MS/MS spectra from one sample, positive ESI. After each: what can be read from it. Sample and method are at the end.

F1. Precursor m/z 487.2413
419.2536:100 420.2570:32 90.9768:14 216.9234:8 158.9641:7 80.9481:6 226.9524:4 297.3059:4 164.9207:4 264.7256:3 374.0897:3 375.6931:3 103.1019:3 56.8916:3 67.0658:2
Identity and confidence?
Unassigned. It comes off at 6.2 min.

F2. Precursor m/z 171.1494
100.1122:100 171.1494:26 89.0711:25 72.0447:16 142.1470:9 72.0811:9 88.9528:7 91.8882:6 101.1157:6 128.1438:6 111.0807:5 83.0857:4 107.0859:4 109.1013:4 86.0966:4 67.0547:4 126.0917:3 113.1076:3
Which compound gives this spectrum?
Ion C9H19N2O+, likely [M+H]+ of C9H18N2O; structure open. Estimated probability 0.92. It comes off at 5.8 min.
Peak assignments: 171.1494 C9H19N2O+ (precursor); 128.1438 C8H18N+ (HNCO lost); 111.0807 C7H11O+ (C2H8N2 lost); 109.1013 C8H13+ (CH6N2O lost); 107.0859 C8H11+ (CH8N2O lost); 100.1122 C6H14N+ (C3H5NO lost); 89.0711 C3H9N2O+ (C6H10 lost); 86.0966 C5H12N+ (C4H7NO lost); 83.0857 C6H11+ (C3H8N2O lost); 72.0811 C4H10N+ (C5H9NO lost); 72.0447 C3H6NO+ (C6H13N lost)
Structure candidates for C9H18N2O [M+H]+, most likely first: 0.04 3-amino-N-cyclohexylpropanamide, NCCC(=O)NC1CCCCC1; 0.04 1-Cyclohexyl-3-ethylurea, CCNC(=O)NC1CCCCC1; 0.03 2-amino-N-cyclohexylpropanamide, CC(N)C(=O)NC1CCCCC1; 0.89 other

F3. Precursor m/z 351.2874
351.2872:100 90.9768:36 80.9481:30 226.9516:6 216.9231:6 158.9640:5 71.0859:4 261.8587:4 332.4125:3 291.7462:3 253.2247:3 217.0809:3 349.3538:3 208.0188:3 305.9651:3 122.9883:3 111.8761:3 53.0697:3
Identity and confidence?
Unknown. It comes off at 5.2 min.

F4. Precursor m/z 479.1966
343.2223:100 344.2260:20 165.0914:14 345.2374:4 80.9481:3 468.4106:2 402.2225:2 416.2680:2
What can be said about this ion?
No confident match or formula. It comes off at 6.1 min.

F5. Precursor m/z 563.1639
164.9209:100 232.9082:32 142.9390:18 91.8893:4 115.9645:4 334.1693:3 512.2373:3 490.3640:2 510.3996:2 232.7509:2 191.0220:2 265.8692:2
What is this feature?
Unassigned. It comes off at 6.0 min.

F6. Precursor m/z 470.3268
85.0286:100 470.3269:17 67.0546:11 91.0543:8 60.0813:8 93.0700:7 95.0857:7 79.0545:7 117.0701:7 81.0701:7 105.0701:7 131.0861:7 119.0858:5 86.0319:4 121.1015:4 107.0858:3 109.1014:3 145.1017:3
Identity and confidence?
The ion is C29H44NO4+. Class: Fatty Acyls. Estimated probability 0.99. It comes off at 5.1 min.
Peak assignments: 470.3269 C29H44NO4+ (precursor); 131.0861 C10H11+; 119.0858 C9H11+; 117.0701 C9H9+; 105.0701 C8H9+; 95.0857 C7H11+; 93.0700 C7H9+; 91.0543 C7H7+; 85.0286 C4H5O2+; 81.0701 C6H9+; 79.0545 C6H7+; 67.0546 C5H7+; 60.0813 C3H10N+

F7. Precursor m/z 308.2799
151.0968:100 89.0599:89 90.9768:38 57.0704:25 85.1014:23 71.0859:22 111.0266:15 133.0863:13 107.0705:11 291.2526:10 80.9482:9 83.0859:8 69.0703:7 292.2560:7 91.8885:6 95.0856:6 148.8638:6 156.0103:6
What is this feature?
Ion C16H38NO4+, likely [M+NH4]+ of C16H34O4; structure open. Class: Organooxygen compounds. Estimated probability 0.97. It comes off at 5.4 min.
Peak assignments: 151.0968 C6H15O4+; 107.0705 C4H11O3+; 95.0856 C7H11+; 85.1014 C6H13+; 83.0859 C6H11+; 71.0859 C5H11+; 69.0703 C5H9+; 57.0704 C4H9+
Structure candidates for C16H34O4 [M+NH4]+, most likely first: 0.49 2-[2-(2-decoxyethoxy)ethoxy]ethanol, CCCCCCCCCCOCCOCCOCCO; 0.14 2-[2-[2-(8-methylnonoxy)ethoxy]ethoxy]ethanol, CC(C)CCCCCCCOCCOCCOCCO; 0.06 2-[2-[2-(3-methylnonoxy)ethoxy]ethoxy]ethanol, CCCCCCC(C)CCOCCOCCOCCO; 0.04 2-[2-[2-(7-methylnonoxy)ethoxy]ethoxy]ethanol, CCC(C)CCCCCCOCCOCCOCCO; 0.27 other

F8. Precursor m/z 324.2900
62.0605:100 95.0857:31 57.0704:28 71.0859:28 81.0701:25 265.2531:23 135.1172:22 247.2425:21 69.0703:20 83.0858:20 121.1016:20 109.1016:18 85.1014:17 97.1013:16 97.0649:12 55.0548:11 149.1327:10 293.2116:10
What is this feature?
NAE 18:2, C20H37NO2, [M+H]+; N-acylethanolamine by its class-specific fragments. The chain is known only by its carbons and double bonds. It comes off at 5.9 min.
Peak assignments: 265.2531 C18H33O+ (C2H5NO lost); 247.2425 C18H31+ (C2H7NO2 lost); 149.1327 C11H17+; 135.1172 C10H15+; 121.1016 C9H13+; 109.1016 C8H13+; 97.1013 C7H13+; 97.0649 C6H9O+; 95.0857 C7H11+; 85.1014 C6H13+; 83.0858 C6H11+; 81.0701 C6H9+; 71.0859 C5H11+; 69.0703 C5H9+; 62.0605 C2H8NO+; 57.0704 C4H9+; 55.0548 C4H7+

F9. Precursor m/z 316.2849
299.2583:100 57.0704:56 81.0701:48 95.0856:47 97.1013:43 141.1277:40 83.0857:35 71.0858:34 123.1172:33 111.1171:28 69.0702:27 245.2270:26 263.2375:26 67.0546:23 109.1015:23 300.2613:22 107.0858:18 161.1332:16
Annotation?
The ion is C18H38NO3+. Estimated probability 1.00. It comes off at 6.1 min.
Peak assignments: 299.2583 C18H35O3+ (NH3 lost); 263.2375 C18H31O+ (2 H2O + NH3 lost); 245.2270 C18H29+ (H9NO3 lost); 161.1332 C12H17+; 141.1277 C9H17O+; 123.1172 C9H15+; 111.1171 C8H15+; 109.1015 C8H13+; 107.0858 C8H11+; 97.1013 C7H13+; 95.0856 C7H11+; 83.0857 C6H11+; 81.0701 C6H9+; 71.0858 C5H11+; 69.0702 C5H9+; 67.0546 C5H7+; 57.0704 C4H9+

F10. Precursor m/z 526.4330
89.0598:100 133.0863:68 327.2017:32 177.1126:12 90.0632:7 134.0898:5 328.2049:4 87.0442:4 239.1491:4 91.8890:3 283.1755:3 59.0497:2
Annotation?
Ion C27H60NO8+, likely [M+NH4]+ of C27H56O8; structure open. Class: Organooxygen compounds. Estimated probability 0.98. It comes off at 6.2 min.
Peak assignments: 327.2017 C14H31O8+
Structure candidates for C27H56O8 [M+NH4]+, most likely first: 0.19 CCCCCCCCCCCCCOCCOCCOCCOCCOCCOCCOCCO; 0.10 CCCCCCCCCCCC(C)OCCOCCOCCOCCOCCOCCOCCO (in silico); 0.71 other

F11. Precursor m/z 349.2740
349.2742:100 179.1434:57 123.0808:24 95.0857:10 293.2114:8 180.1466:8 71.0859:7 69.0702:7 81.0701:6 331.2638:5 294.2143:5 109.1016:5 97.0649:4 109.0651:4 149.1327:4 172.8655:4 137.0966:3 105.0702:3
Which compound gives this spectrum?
The ion is C22H37O3+. Estimated probability 0.99. It comes off at 5.9 min.
Peak assignments: 349.2742 C22H37O3+ (precursor); 331.2638 C22H35O2+ (H2O lost); 293.2114 C18H29O3+ (C4H8 lost); 179.1434 C12H19O+; 149.1327 C11H17+; 137.0966 C9H13O+; 123.0808 C8H11O+; 109.1016 C8H13+; 109.0651 C7H9O+; 105.0702 C8H9+; 97.0649 C6H9O+; 95.0857 C7H11+; 81.0701 C6H9+; 71.0859 C5H11+; 69.0702 C5H9+

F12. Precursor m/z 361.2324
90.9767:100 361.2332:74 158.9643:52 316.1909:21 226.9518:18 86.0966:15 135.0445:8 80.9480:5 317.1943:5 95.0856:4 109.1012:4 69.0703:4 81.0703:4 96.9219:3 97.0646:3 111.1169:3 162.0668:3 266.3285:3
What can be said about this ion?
No confident match or formula. It comes off at 5.1 min.

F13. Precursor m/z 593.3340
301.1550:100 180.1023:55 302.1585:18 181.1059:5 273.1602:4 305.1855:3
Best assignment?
The ion is C33H45N4O6+. Class: Tetrapyrroles and derivatives. Estimated probability 1.00. It comes off at 5.7 min.
Peak assignments: 301.1550 C17H21N2O3+; 273.1602 C16H21N2O2+; 180.1023 C10H14NO2+

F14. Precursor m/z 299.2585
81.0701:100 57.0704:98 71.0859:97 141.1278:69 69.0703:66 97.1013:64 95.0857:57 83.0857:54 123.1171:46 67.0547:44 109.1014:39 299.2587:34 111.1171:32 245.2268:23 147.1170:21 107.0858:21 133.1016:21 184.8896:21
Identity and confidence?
The ion is C18H35O3+. Class: Fatty Acyls. Estimated probability 1.00. It comes off at 6.1 min.
Peak assignments: 299.2587 C18H35O3+ (precursor); 245.2268 C18H29+ (3 H2O lost); 147.1170 C11H15+; 141.1278 C9H17O+; 133.1016 C10H13+; 123.1171 C9H15+; 111.1171 C8H15+; 109.1014 C8H13+; 107.0858 C8H11+; 97.1013 C7H13+; 95.0857 C7H11+; 83.0857 C6H11+; 81.0701 C6H9+; 71.0859 C5H11+; 69.0703 C5H9+; 67.0547 C5H7+; 57.0704 C4H9+

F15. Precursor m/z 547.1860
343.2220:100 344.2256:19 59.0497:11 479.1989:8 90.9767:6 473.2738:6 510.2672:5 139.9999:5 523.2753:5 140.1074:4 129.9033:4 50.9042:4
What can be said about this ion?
Unknown. It comes off at 6.1 min.

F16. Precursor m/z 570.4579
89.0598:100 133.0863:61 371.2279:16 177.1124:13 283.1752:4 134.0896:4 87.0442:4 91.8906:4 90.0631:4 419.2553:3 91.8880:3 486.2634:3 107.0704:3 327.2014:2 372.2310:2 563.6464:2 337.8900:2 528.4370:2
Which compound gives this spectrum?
Ion C29H64NO9+, likely [M+NH4]+ of C29H60O9; structure open. Class: Organooxygen compounds. Estimated probability 0.95. It comes off at 6.2 min.
Peak assignments: 371.2279 C16H35O9+; 283.1752 C12H27O7+; 177.1124 C8H17O4+; 133.0863 C6H13O3+; 89.0598 C4H9O2+; 87.0442 C4H7O2+
Structure candidates for C29H60O9 [M+NH4]+, most likely first: 0.26 CCCCCCCCCCCC(C)OCCOCCOCCOCCOCCOCCOCCOCCO; 0.14 CCCCCCCCCCCCCOCCOCCOCCOCCOCCOCCOCCOCCO; 0.04 CCCCCCCCCCC(CC)OCCOCCOCCOCCOCCOCCOCCOCCO (in silico); 0.03 CCCCCCC(CCCCCC)OCCOCCOCCOCCOCCOCCOCCOCCO (in silico); 0.53 other

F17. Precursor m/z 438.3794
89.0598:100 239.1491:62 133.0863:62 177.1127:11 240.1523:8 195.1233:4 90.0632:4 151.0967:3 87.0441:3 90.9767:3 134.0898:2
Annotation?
Ion C23H52NO6+, likely [M+NH4]+ of C23H48O6; structure open. Class: Organooxygen compounds. Estimated probability 0.90. It comes off at 6.2 min.
Peak assignments: 239.1491 C10H23O6+
Structure candidates for C23H48O6 [M+NH4]+, most likely first: 0.13 2-[2-[2-[2-(2-tridecoxyethoxy)ethoxy]ethoxy]ethoxy]ethanol, CCCCCCCCCCCCCOCCOCCOCCOCCOCCO; 0.08 CCCCCCCCCCCC(C)OCCOCCOCCOCCOCCO (in silico); 0.03 CCCCCCCC(CCCCC)OCCOCCOCCOCCOCCO; 0.76 other

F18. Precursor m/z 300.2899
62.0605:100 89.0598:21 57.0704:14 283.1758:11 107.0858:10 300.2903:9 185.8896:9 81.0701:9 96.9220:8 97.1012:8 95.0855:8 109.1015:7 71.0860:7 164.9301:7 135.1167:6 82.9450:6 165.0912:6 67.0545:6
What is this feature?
[M+H]+ of NAE 16:0, C18H37NO2 (rule-based lipid annotation). It comes off at 6.2 min.
Peak assignments: 300.2903 C18H38NO2+ (precursor); 135.1167 C10H15+; 109.1015 C8H13+; 107.0858 C8H11+; 97.1012 C7H13+; 95.0855 C7H11+; 81.0701 C6H9+; 71.0860 C5H11+; 67.0545 C5H7+; 62.0605 C2H8NO+; 57.0704 C4H9+

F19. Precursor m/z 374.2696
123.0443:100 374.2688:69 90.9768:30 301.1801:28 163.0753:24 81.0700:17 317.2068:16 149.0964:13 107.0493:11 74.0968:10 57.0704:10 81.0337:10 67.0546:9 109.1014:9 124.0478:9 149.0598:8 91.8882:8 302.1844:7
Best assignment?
Ion C23H36NO3+, likely [M+H]+ of C23H35NO3; structure open. Class: Phenols. Estimated probability 0.92. It comes off at 5.3 min.
Peak assignments: 374.2688 C23H36NO3+ (precursor); 301.1801 C19H25O3+ (C4H11N lost); 163.0753 C10H11O2+; 149.0964 C10H13O+; 149.0598 C9H9O2+; 123.0443 C7H7O2+; 109.1014 C8H13+; 107.0493 C7H7O+; 81.0700 C6H9+; 81.0337 C5H5O+; 74.0968 C4H12N+; 67.0546 C5H7+; 57.0704 C4H9+
Structure candidates for C23H35NO3 [M+H]+, most likely first: 0.20 CC(C)CNC(=O)C=CC=CCCCCCCCCc1ccc(O)c(O)c1 (in silico); 0.80 other

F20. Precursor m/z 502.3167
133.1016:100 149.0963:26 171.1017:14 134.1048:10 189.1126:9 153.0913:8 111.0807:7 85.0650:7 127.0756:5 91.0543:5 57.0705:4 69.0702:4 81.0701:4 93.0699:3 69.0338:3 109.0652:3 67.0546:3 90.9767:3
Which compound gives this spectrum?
C29H40O6, [M+NH4]+: CCCc1ccc(C2OC(C(O)CO)C3OC(c4ccc(CCC)cc4)OC(CCC)C3O2)cc1 or an isomer (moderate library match). (Benzenoids / Benzene and substituted derivatives). It comes off at 6.3 min.
Peak assignments: 189.1126 C9H17O4+; 171.1017 C9H15O3+; 153.0913 C9H13O2+; 149.0963 C10H13O+; 133.1016 C10H13+; 109.0652 C7H9O+; 91.0543 C7H7+; 85.0650 C5H9O+

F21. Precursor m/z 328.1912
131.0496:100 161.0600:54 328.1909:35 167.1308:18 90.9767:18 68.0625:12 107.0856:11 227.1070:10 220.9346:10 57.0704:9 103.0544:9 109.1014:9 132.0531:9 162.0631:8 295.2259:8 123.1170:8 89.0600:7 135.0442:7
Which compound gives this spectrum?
The ion is C20H26NO3+. Class: Benzodioxoles. Estimated probability 1.00. It comes off at 5.2 min.
Peak assignments: 328.1909 C20H26NO3+ (precursor); 227.1070 C15H15O2+; 161.0600 C10H9O2+; 135.0442 C8H7O2+; 131.0496 C9H7O+; 123.1170 C9H15+; 109.1014 C8H13+; 107.0856 C8H11+; 103.0544 C8H7+; 57.0704 C4H9+

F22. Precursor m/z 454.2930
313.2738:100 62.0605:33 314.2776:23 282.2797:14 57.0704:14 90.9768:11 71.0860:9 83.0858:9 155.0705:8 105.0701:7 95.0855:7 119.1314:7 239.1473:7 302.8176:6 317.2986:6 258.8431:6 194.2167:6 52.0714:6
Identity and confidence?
lysophosphatidylethanolamine; LPE 16:0; C21H44NO7P; [M+H]+. The spectrum gives chain length, not branching or attachment site. It comes off at 5.2 min.
Peak assignments: 313.2738 C19H37O3+; 282.2797 C18H36NO+; 155.0705 C8H11O3+; 105.0701 C8H9+; 95.0855 C7H11+; 83.0858 C6H11+; 71.0860 C5H11+; 62.0605 C2H8NO+; 57.0704 C4H9+

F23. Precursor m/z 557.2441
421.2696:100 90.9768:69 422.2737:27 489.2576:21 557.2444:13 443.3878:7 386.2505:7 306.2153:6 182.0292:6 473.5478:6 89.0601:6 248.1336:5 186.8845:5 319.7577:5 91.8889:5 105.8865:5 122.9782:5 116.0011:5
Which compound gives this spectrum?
Unknown. It comes off at 5.7 min.

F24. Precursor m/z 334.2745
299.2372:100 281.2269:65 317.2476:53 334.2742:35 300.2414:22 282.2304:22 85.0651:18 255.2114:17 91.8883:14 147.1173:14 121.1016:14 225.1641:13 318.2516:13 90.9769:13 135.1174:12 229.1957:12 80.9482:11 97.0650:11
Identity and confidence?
The ion is C21H36NO2+. Estimated probability 1.00. It comes off at 5.7 min.
Peak assignments: 334.2742 C21H36NO2+ (precursor); 317.2476 C21H33O2+ (NH3 lost); 299.2372 C21H31O+ (H2O + NH3 lost); 281.2269 C21H29+ (2 H2O + NH3 lost); 255.2114 C19H27+ (C2H9NO2 lost); 229.1957 C17H25+; 147.1173 C11H15+; 135.1174 C10H15+; 121.1016 C9H13+; 97.0650 C6H9O+; 85.0651 C5H9O+

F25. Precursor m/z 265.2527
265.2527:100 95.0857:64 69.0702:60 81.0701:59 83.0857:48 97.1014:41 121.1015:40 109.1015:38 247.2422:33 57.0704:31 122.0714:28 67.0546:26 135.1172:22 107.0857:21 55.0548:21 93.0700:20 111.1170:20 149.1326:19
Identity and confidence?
The ion is C18H33O+. Class: Fatty Acyls. Estimated probability 1.00. It comes off at 5.9 min.
Peak assignments: 265.2527 C18H33O+ (precursor); 247.2422 C18H31+ (H2O lost); 149.1326 C11H17+; 135.1172 C10H15+; 121.1015 C9H13+; 111.1170 C8H15+; 109.1015 C8H13+; 107.0857 C8H11+; 97.1014 C7H13+; 95.0857 C7H11+; 93.0700 C7H9+; 83.0857 C6H11+; 81.0701 C6H9+; 69.0702 C5H9+; 67.0546 C5H7+; 57.0704 C4H9+; 55.0548 C4H7+

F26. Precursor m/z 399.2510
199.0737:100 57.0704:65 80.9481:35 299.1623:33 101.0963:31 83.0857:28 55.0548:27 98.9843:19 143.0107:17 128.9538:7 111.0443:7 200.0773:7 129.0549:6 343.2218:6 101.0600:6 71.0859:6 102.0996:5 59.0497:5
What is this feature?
C18H39O7P, seen as [M+H]+; assigned to Tri(butoxyethyl)phosphate, CCCCOCCOP(=O)(OCCOCCCC)OCCOCCCC. Class: Organic phosphoric acids and derivatives. Estimated probability 0.93. It comes off at 5.6 min.
Peak assignments: 299.1623 C12H28O6P+ (piece *OP(=O)(OCCOCCCC)OCCOCCCC); 199.0737 C6H16O5P+; 143.0107 C2H8O5P+; 129.0549 C6H9O3+; 111.0443 C6H7O2+; 101.0963 C6H13O+ (piece *CCOCCCC); 101.0600 C5H9O2+; 98.9843 H4O4P+; 83.0857 C6H11+; 71.0859 C5H11+; 59.0497 C3H7O+; 57.0704 C4H9+ (piece *CCCC); 55.0548 C4H7+
Structure candidates for C18H39O7P [M+H]+, most likely first: 0.93 Tri(butoxyethyl)phosphate, CCCCOCCOP(=O)(OCCOCCCC)OCCOCCCC; 0.07 other

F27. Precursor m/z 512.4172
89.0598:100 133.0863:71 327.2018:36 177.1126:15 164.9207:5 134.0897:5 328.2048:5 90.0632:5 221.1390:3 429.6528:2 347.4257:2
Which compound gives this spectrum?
Ion C26H58NO8+, likely [M+NH4]+ of C26H54O8; structure open. Class: Organooxygen compounds. Estimated probability 0.95. It comes off at 5.9 min.
Peak assignments: 327.2018 C14H31O8+; 177.1126 C8H17O4+; 133.0863 C6H13O3+; 89.0598 C4H9O2+
Structure candidates for C26H54O8 [M+NH4]+, most likely first: 0.30 Dodecylheptaglycol, CCCCCCCCCCCCOCCOCCOCCOCCOCCOCCOCCO; 0.05 CCCCCCCCCCC(C)OCCOCCOCCOCCOCCOCCOCCO (in silico); 0.65 other

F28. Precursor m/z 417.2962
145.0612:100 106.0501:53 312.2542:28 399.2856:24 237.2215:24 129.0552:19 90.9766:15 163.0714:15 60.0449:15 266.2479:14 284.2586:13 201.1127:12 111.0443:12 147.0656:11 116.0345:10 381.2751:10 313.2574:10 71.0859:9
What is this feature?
Ion C21H41N2O6+, likely [M+H]+ of C21H40N2O6; structure open. Class: Carboxylic acids and derivatives. Estimated probability 0.96. It comes off at 5.1 min.
Peak assignments: 399.2856 C21H39N2O5+ (H2O lost); 381.2751 C21H37N2O4+ (2 H2O lost); 312.2542 C18H34NO3+; 284.2586 C17H34NO2+; 266.2479 C17H32NO+; 237.2215 C16H29O+; 201.1127 C10H17O4+; 163.0714 C5H11N2O4+; 145.0612 C5H9N2O3+; 129.0552 C6H9O3+; 116.0345 C4H6NO3+; 111.0443 C6H7O2+; 106.0501 C3H8NO3+; 71.0859 C5H11+; 60.0449 C2H6NO+
Structure candidates for C21H40N2O6 [M+H]+, most likely first: 0.15 CCCCCCCCCCCCCC(O)CC(=O)NCC(=O)NC(CO)C(=O)O (in silico); 0.06 CC(C)CCCCCCCCCCC(O)CC(=O)NCC(=O)NC(CO)C(=O)O (in silico); 0.79 other

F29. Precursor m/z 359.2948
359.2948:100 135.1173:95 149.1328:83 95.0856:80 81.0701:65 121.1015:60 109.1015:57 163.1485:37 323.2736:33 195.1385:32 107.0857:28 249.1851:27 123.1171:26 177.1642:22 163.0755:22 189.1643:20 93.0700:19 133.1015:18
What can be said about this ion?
C24H40O3, seen as [M+H-H2O]+. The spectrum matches Lithocholic acid, CC(CCC(=O)O)C1CCC2C3CCC4CC(O)CCC4(C)C3CCC12C (MSI level 2). Regioisomers cannot be ruled out by MS2. It comes off at 5.8 min.
Peak assignments: 359.2948 C24H39O2+ (precursor); 323.2736 C24H35+ (2 H2O lost); 249.1851 C16H25O2+; 195.1385 C12H19O2+; 189.1643 C14H21+; 177.1642 C13H21+; 163.1485 C12H19+; 149.1328 C11H17+; 135.1173 C10H15+; 133.1015 C10H13+; 123.1171 C9H15+; 121.1015 C9H13+; 109.1015 C8H13+; 107.0857 C8H11+; 95.0856 C7H11+; 93.0700 C7H9+; 81.0701 C6H9+

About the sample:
Source: Homo sapiens
Acquired on: Q Exactive
Study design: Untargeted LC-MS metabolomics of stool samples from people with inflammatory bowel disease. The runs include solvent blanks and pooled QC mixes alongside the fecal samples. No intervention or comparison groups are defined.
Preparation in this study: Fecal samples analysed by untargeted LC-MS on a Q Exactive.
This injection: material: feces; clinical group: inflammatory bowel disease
Study: IBD Stool Samples Metabolomics
Repository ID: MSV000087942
